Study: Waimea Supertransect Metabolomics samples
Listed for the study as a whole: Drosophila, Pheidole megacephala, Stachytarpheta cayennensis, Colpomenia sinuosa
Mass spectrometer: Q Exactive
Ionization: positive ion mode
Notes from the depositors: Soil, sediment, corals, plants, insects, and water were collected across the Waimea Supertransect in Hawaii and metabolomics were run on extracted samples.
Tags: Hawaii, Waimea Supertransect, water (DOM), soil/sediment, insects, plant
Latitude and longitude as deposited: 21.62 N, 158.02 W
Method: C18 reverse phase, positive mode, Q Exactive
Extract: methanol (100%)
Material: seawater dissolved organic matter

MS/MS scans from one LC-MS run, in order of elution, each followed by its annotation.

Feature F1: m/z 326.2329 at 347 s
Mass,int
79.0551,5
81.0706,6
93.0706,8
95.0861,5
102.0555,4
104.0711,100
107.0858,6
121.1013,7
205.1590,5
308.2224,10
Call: Ion formula probably C18H32NO4+.
Assigned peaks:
  308.2224 C18H30NO3+
  205.1590 C14H21O+
  121.1013 C9H13+
  107.0858 C8H11+
  104.0711 C4H10NO2+
  102.0555 C4H8NO2+
  95.0861 C7H11+
  93.0706 C7H9+
  81.0706 C6H9+
  79.0551 C6H7+

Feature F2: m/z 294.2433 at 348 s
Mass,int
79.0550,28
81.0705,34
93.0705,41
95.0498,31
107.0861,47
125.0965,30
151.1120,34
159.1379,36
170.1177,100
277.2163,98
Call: Ion formula C18H32NO2+; adduct and structure open.
Assigned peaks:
  277.2163 C18H29O2+
  170.1177 C9H16NO2+
  159.1379 C9H19O2+
  151.1120 C10H15O+
  125.0965 C8H13O+
  107.0861 C8H11+
  95.0498 C6H7O+
  93.0705 C7H9+
  81.0705 C6H9+
  79.0550 C6H7+

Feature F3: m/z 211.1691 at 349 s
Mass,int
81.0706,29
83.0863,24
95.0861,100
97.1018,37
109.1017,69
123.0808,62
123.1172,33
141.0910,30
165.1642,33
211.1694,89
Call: Ion C13H23O2+, likely [M+H]+ of C13H22O2; structure open.
Assigned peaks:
  211.1694 precursor
  165.1642 C12H21+
  141.0910 C8H13O2+
  123.1172 C9H15+
  123.0808 C8H11O+
  109.1017 C8H13+
  97.1018 C7H13+
  95.0861 C7H11+
  83.0863 C6H11+
  81.0706 C6H9+

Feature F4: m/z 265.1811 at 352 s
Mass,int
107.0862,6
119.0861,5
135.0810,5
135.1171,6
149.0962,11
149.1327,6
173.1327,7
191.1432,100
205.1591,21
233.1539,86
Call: Ion C16H25O3+, likely [M+H]+ of C16H24O3; structure open.
Assigned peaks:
  233.1539 C15H21O2+
  205.1591 C14H21O+
  191.1432 C13H19O+
  173.1327 C13H17+
  149.1327 C11H17+
  149.0962 C10H13O+
  135.1171 C10H15+
  135.0810 C9H11O+
  119.0861 C9H11+
  107.0862 C8H11+

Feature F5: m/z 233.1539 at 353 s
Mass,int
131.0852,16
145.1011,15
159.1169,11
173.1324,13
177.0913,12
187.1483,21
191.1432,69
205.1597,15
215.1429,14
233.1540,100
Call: Ion formula C15H21O2+; adduct and structure open. Co-elutes with F4, which gives this ion as a fragment: possibly formed in the source.
Assigned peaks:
  233.1540 precursor
  215.1429 C15H19O+
  205.1597 C14H21O+
  191.1432 C13H19O+
  187.1483 C14H19+
  177.0913 C11H13O2+
  173.1324 C13H17+
  159.1169 C12H15+
  145.1011 C11H13+
  131.0852 C10H11+

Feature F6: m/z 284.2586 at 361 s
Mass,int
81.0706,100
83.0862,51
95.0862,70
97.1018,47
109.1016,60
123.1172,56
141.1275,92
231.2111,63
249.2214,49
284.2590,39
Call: Ion formula C17H34NO2+; adduct and structure open.
Assigned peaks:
  284.2590 precursor
  249.2214 C17H29O+
  231.2111 C17H27+
  141.1275 C9H17O+
  123.1172 C9H15+
  109.1016 C8H13+
  97.1018 C7H13+
  95.0862 C7H11+
  83.0862 C6H11+
  81.0706 C6H9+

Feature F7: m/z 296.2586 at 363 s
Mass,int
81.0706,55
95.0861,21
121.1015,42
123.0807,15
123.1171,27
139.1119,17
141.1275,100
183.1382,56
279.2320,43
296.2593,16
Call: Ion formula C18H34NO2+; adduct and structure open.
Assigned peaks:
  296.2593 precursor
  279.2320 C18H31O2+
  183.1382 C11H19O2+
  141.1275 C9H17O+
  139.1119 C9H15O+
  123.1171 C9H15+
  123.0807 C8H11O+
  121.1015 C9H13+
  95.0861 C7H11+
  81.0706 C6H9+

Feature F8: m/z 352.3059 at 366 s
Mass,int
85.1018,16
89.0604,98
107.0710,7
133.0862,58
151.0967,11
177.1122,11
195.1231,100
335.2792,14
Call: Ion C18H42NO5+, likely [M+NH4]+ of C18H38O5; structure open.
Assigned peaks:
  335.2792 C18H39O5+
  195.1231 C8H19O5+
  151.0967 C6H15O4+
  107.0710 C4H11O3+
  85.1018 C6H13+
Chance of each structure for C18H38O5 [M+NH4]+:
  37% 2-[2-[2-(2-decoxyethoxy)ethoxy]ethoxy]ethanol, CCCCCCCCCCOCCOCCOCCOCCO
  5% 2-[2-[2-[2-(8-methylnonoxy)ethoxy]ethoxy]ethoxy]ethanol, CC(C)CCCCCCCOCCOCCOCCOCCO
  58% not listed

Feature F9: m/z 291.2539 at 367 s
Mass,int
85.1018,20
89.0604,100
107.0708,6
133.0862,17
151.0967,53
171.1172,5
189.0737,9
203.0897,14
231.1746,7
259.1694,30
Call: Ion C16H35O4+, likely [M+H]+ of C16H34O4; structure open.
Assigned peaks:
  151.0967 C6H15O4+
  107.0708 C4H11O3+
  85.1018 C6H13+
Chance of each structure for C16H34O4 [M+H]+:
  30% 2-[2-(2-decoxyethoxy)ethoxy]ethanol, CCCCCCCCCCOCCOCCOCCO
  16% 2-[2-[2-(8-methylnonoxy)ethoxy]ethoxy]ethanol, CC(C)CCCCCCCOCCOCCOCCO
  6% 2-[2-[2-(7-methylnonoxy)ethoxy]ethoxy]ethanol, CCC(C)CCCCCCOCCOCCOCCO
  6% 2-[2-[2-(3-methylnonoxy)ethoxy]ethoxy]ethanol, CCCCCCC(C)CCOCCOCCOCCO
  42% not listed

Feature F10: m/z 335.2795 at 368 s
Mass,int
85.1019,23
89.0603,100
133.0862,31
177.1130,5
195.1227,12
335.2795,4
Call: Ion C18H39O5+, likely [M+H]+ of C18H38O5; structure open. Likely class: Organooxygen compounds.
Assigned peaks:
  335.2795 precursor
  195.1227 C8H19O5+
  85.1019 C6H13+
Chance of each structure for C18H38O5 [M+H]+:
  30% 2-[2-[2-(2-decoxyethoxy)ethoxy]ethoxy]ethanol, CCCCCCCCCCOCCOCCOCCOCCO
  7% 2-[2-[2-[2-(3-methylnonoxy)ethoxy]ethoxy]ethoxy]ethanol, CCCCCCC(C)CCOCCOCCOCCOCCO
  6% 2-[2-[2-[2-(8-methylnonoxy)ethoxy]ethoxy]ethoxy]ethanol, CC(C)CCCCCCCOCCOCCOCCOCCO
  3% 2-[2-[2-[2-(7-methylnonoxy)ethoxy]ethoxy]ethoxy]ethanol, CCC(C)CCCCCCOCCOCCOCCOCCO
  54% not listed

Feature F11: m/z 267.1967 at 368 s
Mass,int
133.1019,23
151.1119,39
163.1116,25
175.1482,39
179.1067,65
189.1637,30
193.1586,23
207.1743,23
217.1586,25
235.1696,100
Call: Ion C16H27O3+, likely [M+H]+ of C16H26O3; structure open.
Assigned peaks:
  235.1696 C15H23O2+
  217.1586 C15H21O+
  207.1743 C14H23O+
  193.1586 C13H21O+
  189.1637 C14H21+
  179.1067 C11H15O2+
  175.1482 C13H19+
  163.1116 C11H15O+
  151.1119 C10H15O+
  133.1019 C10H13+

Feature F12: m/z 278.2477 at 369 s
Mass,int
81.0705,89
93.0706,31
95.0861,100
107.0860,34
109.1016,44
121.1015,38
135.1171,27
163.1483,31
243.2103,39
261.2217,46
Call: Ion formula C18H32NO+; adduct and structure open.
Assigned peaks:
  261.2217 C18H29O+
  163.1483 C12H19+
  135.1171 C10H15+
  121.1015 C9H13+
  109.1016 C8H13+
  107.0860 C8H11+
  95.0861 C7H11+
  93.0706 C7H9+
  81.0705 C6H9+

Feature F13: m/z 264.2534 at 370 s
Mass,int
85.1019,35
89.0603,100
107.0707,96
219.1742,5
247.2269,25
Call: Ion C14H34NO3+, likely [M+NH4]+ of C14H30O3; structure open. Likely class: Organooxygen compounds.
Assigned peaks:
  247.2269 C14H31O3+
  107.0707 C4H11O3+
  85.1019 C6H13+
Chance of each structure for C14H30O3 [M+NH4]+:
  30% 2-(2-decoxyethoxy)ethanol, CCCCCCCCCCOCCOCCO
  7% 2-[2-(8-methylnonoxy)ethoxy]ethanol, CC(C)CCCCCCCOCCOCCO
  63% not listed

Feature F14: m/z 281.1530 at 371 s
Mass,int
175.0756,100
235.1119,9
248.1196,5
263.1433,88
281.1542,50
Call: Ion C19H21O2+, likely [M+H]+ of C19H20O2; structure open.
Assigned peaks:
  281.1542 precursor
  263.1433 C19H19O+
  235.1119 C17H15O+
  175.0756 C11H11O2+

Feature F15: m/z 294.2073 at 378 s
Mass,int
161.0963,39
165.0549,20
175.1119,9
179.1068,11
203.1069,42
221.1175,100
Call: Ion formula C17H28NO3+; adduct and structure open.
Assigned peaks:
  221.1175 C13H17O3+
  179.1068 C11H15O2+
  175.1119 C12H15O+
  165.0549 C9H9O3+
  161.0963 C11H13O+

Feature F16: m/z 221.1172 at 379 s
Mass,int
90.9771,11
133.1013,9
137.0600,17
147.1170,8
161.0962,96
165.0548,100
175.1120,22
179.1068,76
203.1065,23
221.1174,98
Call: Ion formula C13H17O3+; adduct and structure open. Possibly an in-source product of F15.
Assigned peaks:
  221.1174 precursor
  203.1065 C13H15O2+
  179.1068 C11H15O2+
  175.1120 C12H15O+
  165.0548 C9H9O3+
  161.0962 C11H13O+
  147.1170 C11H15+
  137.0600 C8H9O2+
  133.1013 C10H13+

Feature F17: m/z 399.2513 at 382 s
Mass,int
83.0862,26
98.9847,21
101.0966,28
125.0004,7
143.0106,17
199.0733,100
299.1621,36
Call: [M+H]+, C18H39O7P, CCCCOCCOP(=O)(OCCOCCCC)OCCOCCCC, Tri(butoxyethyl)phosphate [level 2].
Assigned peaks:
  299.1621 C12H28O6P+ (piece *OP(=O)(OCCOCCCC)OCCOCCCC)
  199.0733 C6H16O5P+
  143.0106 C2H8O5P+
  125.0004 C2H6O4P+
  101.0966 C6H13O+ (piece *CCOCCCC)
  98.9847 H4O4P+
  83.0862 C6H11+

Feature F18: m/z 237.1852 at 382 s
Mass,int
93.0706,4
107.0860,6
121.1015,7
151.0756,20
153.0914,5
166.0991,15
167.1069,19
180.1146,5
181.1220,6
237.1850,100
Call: Ion C15H25O2+, likely [M+H]+ of C15H24O2; structure open.
Assigned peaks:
  237.1850 precursor
  180.1146 C11H16O2+•
  167.1069 C10H15O2+
  166.0991 C10H14O2+•
  153.0914 C9H13O2+
  151.0756 C9H11O2+
  121.1015 C9H13+
  107.0860 C8H11+
  93.0706 C7H9+

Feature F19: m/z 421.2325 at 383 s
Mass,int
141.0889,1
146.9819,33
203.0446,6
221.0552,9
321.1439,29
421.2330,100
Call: Ion C18H39NaO7P+, likely [M+Na]+ of C18H39O7P; structure open. Likely class: Organic phosphoric acids and derivatives.
Assigned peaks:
  421.2330 precursor
  321.1439 C12H27NaO6P+
  221.0552 C6H15NaO5P+
  203.0446 C6H13NaO4P+
  146.9819 C2H5NaO4P+
  141.0889 C6H14NaO2+
Chance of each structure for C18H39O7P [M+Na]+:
  17% Tri(butoxyethyl)phosphate, CCCCOCCOP(=O)(OCCOCCCC)OCCOCCCC
  83% not listed

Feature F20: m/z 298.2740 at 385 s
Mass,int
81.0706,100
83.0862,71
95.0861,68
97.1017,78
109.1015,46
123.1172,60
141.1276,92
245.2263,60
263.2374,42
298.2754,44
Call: Ion formula C18H36NO2+; adduct and structure open.
Assigned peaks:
  298.2754 precursor
  263.2374 C18H31O+
  245.2263 C18H29+
  141.1276 C9H17O+
  123.1172 C9H15+
  109.1015 C8H13+
  97.1017 C7H13+
  95.0861 C7H11+
  83.0862 C6H11+
  81.0706 C6H9+
